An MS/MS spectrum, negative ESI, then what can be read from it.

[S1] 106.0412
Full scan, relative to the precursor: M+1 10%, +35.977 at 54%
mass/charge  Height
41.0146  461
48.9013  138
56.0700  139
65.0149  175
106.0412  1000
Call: Ion C5H4N3-, likely [M-H]- of C5H5N3; structure open. (p = 0.97). Eluted at 287 s. Collision energy 77.

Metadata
Sample origin: Escherichia coli
Acquired on: Thermo Orbitrap Exploris 240
Preparation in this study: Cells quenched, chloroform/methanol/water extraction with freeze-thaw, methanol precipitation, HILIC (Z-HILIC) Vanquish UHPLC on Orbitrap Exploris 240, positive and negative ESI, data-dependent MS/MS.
Sample metadata: time: 2 h; strain: clinical isolate; dose: 4x MIC; material: bacterial cell pellet
Data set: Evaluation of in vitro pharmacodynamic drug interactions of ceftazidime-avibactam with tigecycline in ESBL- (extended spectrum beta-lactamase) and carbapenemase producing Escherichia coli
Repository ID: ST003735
